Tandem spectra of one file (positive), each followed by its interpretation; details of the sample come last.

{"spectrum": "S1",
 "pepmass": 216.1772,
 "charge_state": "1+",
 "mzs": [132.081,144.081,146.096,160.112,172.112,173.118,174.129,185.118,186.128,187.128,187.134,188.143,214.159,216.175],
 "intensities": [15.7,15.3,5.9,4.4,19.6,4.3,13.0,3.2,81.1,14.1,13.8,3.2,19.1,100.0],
 "ion": ["C9H10N+ loss of C6H12","C10H10N+ loss of C5H12","C10H12N+ loss of C5H10","C11H14N+ loss of C4H8","C12H14N+ loss of C3H8","","C12H16N+ loss of C3H6","","C13H16N+ loss of C2H6","","","","","C15H22N+ precursor"]}
Interpretation: Likely formula C15H21N ([M+H]+, ion C15H22N+). (p = 0.94). Eluted at 44.8 min.

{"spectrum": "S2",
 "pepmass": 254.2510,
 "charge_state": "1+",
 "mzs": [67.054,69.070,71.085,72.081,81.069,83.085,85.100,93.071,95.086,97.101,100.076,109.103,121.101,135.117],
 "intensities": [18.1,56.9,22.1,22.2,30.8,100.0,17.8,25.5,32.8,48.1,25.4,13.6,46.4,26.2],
 "ion": ["C5H7+","C5H9+","C5H11+","C4H10N+","C6H9+","C6H11+","C6H13+","C7H9+","C7H11+","C7H13+","C5H10NO+","","C9H13+","C10H15+"]}
Interpretation: Composition C16H32NO+; not identified further. (p = 1.00). Eluted at 44.8 min.

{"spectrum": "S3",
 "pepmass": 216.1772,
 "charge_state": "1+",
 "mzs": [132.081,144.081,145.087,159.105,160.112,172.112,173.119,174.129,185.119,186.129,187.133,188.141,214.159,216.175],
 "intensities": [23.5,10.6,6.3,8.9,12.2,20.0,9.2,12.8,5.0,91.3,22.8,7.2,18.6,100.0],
 "ion": ["C9H10N+ loss of C6H12","C10H10N+ loss of C5H12","","","C11H14N+ loss of C4H8","C12H14N+ loss of C3H8","C12H15N+•","C12H16N+ loss of C3H6","","C13H16N+ loss of C2H6","","","","C15H22N+ precursor"]}
Interpretation: Likely formula C15H21N ([M+H]+, ion C15H22N+). (p = 0.95). Eluted at 44.8 min.

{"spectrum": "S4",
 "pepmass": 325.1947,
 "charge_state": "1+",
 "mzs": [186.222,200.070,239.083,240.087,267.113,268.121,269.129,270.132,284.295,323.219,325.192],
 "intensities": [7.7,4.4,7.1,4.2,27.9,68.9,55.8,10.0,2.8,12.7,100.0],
 "ion": ["","C12H10NO2+","C14H11N2O2+ loss of C6H14","","C16H15N2O2+ loss of C4H10","C16H16N2O2+•","C16H17N2O2+ loss of C4H8","","","","C20H25N2O2+ precursor"]}
Interpretation: Composition C20H25N2O2+; not identified further. (p = 0.98). Eluted at 45.0 min.

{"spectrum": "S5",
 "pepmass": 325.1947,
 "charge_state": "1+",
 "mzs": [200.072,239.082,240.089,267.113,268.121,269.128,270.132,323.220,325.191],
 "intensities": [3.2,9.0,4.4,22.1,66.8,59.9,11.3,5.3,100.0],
 "ion": ["C12H10NO2+","C14H11N2O2+ loss of C6H14","","C16H15N2O2+ loss of C4H10","C16H16N2O2+•","C16H17N2O2+ loss of C4H8","","","C20H25N2O2+ precursor"]}
Interpretation: Composition C20H25N2O2+; not identified further. (p = 0.98). Eluted at 45.0 min.

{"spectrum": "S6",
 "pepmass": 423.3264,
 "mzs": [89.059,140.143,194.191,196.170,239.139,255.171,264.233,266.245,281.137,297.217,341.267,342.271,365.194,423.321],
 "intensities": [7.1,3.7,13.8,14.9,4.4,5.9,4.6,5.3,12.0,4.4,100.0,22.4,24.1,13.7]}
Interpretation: Not annotated. Eluted at 45.2 min.

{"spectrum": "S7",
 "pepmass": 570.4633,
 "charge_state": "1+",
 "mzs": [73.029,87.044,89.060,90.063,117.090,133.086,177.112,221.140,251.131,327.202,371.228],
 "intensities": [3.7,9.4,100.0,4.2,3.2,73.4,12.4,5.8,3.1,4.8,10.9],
 "ion": ["","C4H7O2+","C4H9O2+","","","C6H13O3+","C8H17O4+","","","C14H31O8+","C16H35O9+"]}
Interpretation: Likely formula C29H60O9 ([M+NH4]+, ion C29H64NO9+). Class: Organooxygen compounds. (p = 0.94). Eluted at 45.4 min.
Structure candidates for C29H60O9 [M+NH4]+, most likely first: CCCCCCCCCCCC(C)OCCOCCOCCOCCOCCOCCOCCOCCO: 0.26; CCCCCCCCCCCCCOCCOCCOCCOCCOCCOCCOCCOCCO: 0.14; CCCCCCCCCCC(CC)OCCOCCOCCOCCOCCOCCOCCOCCO (in silico): 0.04; CCCCCCC(CCCCCC)OCCOCCOCCOCCOCCOCCOCCOCCO (in silico): 0.03; none of these: 0.53

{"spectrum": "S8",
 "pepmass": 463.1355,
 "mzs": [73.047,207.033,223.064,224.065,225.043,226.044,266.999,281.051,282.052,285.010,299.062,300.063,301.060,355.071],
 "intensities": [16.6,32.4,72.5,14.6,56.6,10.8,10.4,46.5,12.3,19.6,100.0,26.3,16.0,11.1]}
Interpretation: Unknown. Eluted at 45.6 min.

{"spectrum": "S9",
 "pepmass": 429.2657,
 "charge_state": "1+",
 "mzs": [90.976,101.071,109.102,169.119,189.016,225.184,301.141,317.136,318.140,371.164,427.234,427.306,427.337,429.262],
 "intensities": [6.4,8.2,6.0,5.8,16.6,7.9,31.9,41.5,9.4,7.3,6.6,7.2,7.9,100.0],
 "ion": ["","","C8H13+","C8H18NaO2+","C8H6NaO4+","C12H26NaO2+","C16H22NaO4+","C16H22NaO5+","","","","","","C24H38NaO5+ precursor"]}
Interpretation: Composition C24H38NaO5+; not identified further. (p = 0.96). Eluted at 45.7 min.

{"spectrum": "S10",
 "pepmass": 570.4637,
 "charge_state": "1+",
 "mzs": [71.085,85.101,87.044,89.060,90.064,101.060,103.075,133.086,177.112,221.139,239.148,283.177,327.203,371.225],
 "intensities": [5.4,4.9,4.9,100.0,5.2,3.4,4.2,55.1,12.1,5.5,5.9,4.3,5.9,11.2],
 "ion": ["C5H11+","C6H13+","C4H7O2+","C4H9O2+","","","C5H11O2+","C6H13O3+","C8H17O4+","C10H21O5+","","","C14H31O8+",""]}
Interpretation: Likely formula C29H60O9 ([M+NH4]+, ion C29H64NO9+). Class: Organooxygen compounds. (p = 0.93). Eluted at 45.9 min.
Structure candidates for C29H60O9 [M+NH4]+, most likely first: CCCCCCCCCCCC(C)OCCOCCOCCOCCOCCOCCOCCOCCO: 0.26; CCCCCCCCCCCCCOCCOCCOCCOCCOCCOCCOCCOCCO: 0.14; CCCCCCCCCCC(CC)OCCOCCOCCOCCOCCOCCOCCOCCO (in silico): 0.04; CCCCCCC(CCCCCC)OCCOCCOCCOCCOCCOCCOCCOCCO (in silico): 0.03; none of these: 0.53

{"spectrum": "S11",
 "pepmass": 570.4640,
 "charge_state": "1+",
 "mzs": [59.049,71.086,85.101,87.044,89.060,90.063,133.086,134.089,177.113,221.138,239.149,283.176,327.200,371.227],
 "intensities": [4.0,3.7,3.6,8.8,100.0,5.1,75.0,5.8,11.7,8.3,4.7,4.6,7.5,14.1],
 "ion": ["","","","C4H7O2+","C4H9O2+","","C6H13O3+","","C8H17O4+","C10H21O5+","C10H23O6+","C12H27O7+","","C16H35O9+"]}
Interpretation: Likely formula C29H60O9 ([M+NH4]+, ion C29H64NO9+). (p = 0.94). Eluted at 45.9 min.
Structure candidates for C29H60O9 [M+NH4]+, most likely first: CCCCCCCCCCCC(C)OCCOCCOCCOCCOCCOCCOCCOCCO: 0.26; CCCCCCCCCCCCCOCCOCCOCCOCCOCCOCCOCCOCCO: 0.14; CCCCCCCCCCC(CC)OCCOCCOCCOCCOCCOCCOCCOCCO (in silico): 0.04; CCCCCCC(CCCCCC)OCCOCCOCCOCCOCCOCCOCCOCCO (in silico): 0.03; none of these: 0.53

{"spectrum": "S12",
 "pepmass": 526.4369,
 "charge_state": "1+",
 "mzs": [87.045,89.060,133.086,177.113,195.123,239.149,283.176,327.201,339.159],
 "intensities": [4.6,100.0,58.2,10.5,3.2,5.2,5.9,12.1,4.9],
 "ion": ["C4H7O2+","","","","","C10H23O6+","C12H27O7+","C14H31O8+",""]}
Interpretation: Likely formula C27H56O8 ([M+NH4]+, ion C27H60NO8+). (p = 0.96). Eluted at 46.1 min.
Structure candidates for C27H56O8 [M+NH4]+, most likely first: CCCCCCCCCCCCCOCCOCCOCCOCCOCCOCCOCCO: 0.19; CCCCCCCCCCCC(C)OCCOCCOCCOCCOCCOCCOCCO (in silico): 0.10; none of these: 0.71

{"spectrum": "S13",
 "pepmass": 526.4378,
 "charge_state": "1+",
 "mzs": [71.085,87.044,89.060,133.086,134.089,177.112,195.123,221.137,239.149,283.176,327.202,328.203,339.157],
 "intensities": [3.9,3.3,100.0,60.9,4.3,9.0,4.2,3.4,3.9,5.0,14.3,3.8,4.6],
 "ion": ["","","","","","","C8H19O5+","","","C12H27O7+","C14H31O8+","",""]}
Interpretation: Likely formula C27H56O8 ([M+NH4]+, ion C27H60NO8+). (p = 0.96). Eluted at 46.1 min.
Structure candidates for C27H56O8 [M+NH4]+, most likely first: CCCCCCCCCCCCCOCCOCCOCCOCCOCCOCCOCCO: 0.19; CCCCCCCCCCCC(C)OCCOCCOCCOCCOCCOCCOCCO (in silico): 0.10; none of these: 0.71

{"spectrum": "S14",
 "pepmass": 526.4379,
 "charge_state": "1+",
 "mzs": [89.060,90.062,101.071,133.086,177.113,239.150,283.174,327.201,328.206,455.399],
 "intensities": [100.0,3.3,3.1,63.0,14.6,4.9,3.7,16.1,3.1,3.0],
 "ion": ["","","","","","C10H23O6+","","C14H31O8+","",""]}
Interpretation: Likely formula C27H56O8 ([M+NH4]+, ion C27H60NO8+). (p = 0.97). Eluted at 46.2 min.
Structure candidates for C27H56O8 [M+NH4]+, most likely first: CCCCCCCCCCCCCOCCOCCOCCOCCOCCOCCOCCO: 0.19; CCCCCCCCCCCC(C)OCCOCCOCCOCCOCCOCCOCCO (in silico): 0.10; none of these: 0.71

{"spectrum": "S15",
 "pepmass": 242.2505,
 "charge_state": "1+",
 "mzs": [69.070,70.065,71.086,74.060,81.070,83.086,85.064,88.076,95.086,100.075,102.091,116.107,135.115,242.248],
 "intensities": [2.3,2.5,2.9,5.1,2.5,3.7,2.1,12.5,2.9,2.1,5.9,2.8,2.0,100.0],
 "ion": ["C5H9+","C4H8N+","C5H11+","C3H8NO+","C6H9+","C6H11+","C5H9O+","C4H10NO+","C7H11+","C5H10NO+","C5H12NO+","C6H14NO+","","C15H32NO+ precursor"]}
Interpretation: Likely formula C15H31NO ([M+H]+, ion C15H32NO+). (p = 0.97). Eluted at 46.5 min.
Structure candidates for C15H31NO [M+H]+, most likely first: Pentadecanamide, CCCCCCCCCCCCCCC(N)=O: 0.21; none of these: 0.79

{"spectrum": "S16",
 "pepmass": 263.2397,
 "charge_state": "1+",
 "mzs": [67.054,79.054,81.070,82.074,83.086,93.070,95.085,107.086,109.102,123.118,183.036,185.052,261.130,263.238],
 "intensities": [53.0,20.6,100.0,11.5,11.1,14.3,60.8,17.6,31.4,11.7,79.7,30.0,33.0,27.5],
 "ion": ["C5H7+","C6H7+","C6H9+","","C6H11+","C7H9+","C7H11+","C8H11+","C8H13+","C9H15+","","","","C18H31O+ precursor"]}
Interpretation: Composition C18H31O+; not identified further. (p = 1.00). Eluted at 46.6 min.

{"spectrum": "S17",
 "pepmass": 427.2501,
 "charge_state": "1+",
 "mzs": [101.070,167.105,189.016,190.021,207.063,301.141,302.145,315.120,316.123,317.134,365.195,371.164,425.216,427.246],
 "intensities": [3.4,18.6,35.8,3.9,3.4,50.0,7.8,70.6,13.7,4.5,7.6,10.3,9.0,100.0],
 "ion": ["","C8H16NaO2+","C8H6NaO4+","","C9H12NaO4+","C16H22NaO4+","","C16H20NaO5+","","","","","","C24H36NaO5+ precursor"]}
Interpretation: Likely formula C24H36O5 ([M+Na]+, ion C24H36NaO5+). Class: Benzene and substituted derivatives. (p = 0.93). Eluted at 46.7 min.
Structure candidates for C24H36O5 [M+Na]+, most likely first: CCCCC(CC)COC(=O)c1ccccc1C(=O)OCC(CC)CCC(C)=O (in silico): 0.08; 2-O-octanoyl 1-O-octyl benzene-1,2-dicarboxylate, CCCCCCCCOC(=O)c1ccccc1C(=O)OC(=O)CCCCCCC: 0.05; none of these: 0.87

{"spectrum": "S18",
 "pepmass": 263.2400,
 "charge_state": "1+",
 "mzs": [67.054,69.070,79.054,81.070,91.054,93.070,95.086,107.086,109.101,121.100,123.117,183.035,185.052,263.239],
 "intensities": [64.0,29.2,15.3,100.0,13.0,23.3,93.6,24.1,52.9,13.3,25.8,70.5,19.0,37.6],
 "ion": ["C5H7+","C5H9+","C6H7+","C6H9+","C7H7+","C7H9+","C7H11+","C8H11+","C8H13+","","C9H15+","","","C18H31O+ precursor"]}
Interpretation: Composition C18H31O+; not identified further. (p = 1.00). Eluted at 47.0 min.

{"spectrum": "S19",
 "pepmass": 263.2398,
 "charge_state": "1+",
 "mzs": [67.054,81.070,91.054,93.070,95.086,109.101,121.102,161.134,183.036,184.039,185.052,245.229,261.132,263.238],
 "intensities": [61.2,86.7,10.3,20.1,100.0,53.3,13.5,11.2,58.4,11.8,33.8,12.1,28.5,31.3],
 "ion": ["C5H7+","C6H9+","C7H7+","C7H9+","C7H11+","C8H13+","C9H13+","","","","","","","C18H31O+ precursor"]}
Interpretation: Composition C18H31O+; not identified further. (p = 1.00). Eluted at 47.2 min.

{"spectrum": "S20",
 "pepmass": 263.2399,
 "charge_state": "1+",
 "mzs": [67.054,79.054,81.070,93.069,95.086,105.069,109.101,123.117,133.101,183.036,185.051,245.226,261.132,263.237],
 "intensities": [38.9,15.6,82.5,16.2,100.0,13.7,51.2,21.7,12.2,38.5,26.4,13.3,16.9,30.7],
 "ion": ["C5H7+","C6H7+","C6H9+","C7H9+","C7H11+","C8H9+","C8H13+","C9H15+","C10H13+","","","","","C18H31O+ precursor"]}
Interpretation: Composition C18H31O+; not identified further. (p = 1.00). Eluted at 47.3 min.

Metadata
Mass spectrometer: maXis
Preparation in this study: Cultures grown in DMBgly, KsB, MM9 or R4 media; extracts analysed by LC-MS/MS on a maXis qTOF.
Run details: run type: medium control; medium: MM9
Data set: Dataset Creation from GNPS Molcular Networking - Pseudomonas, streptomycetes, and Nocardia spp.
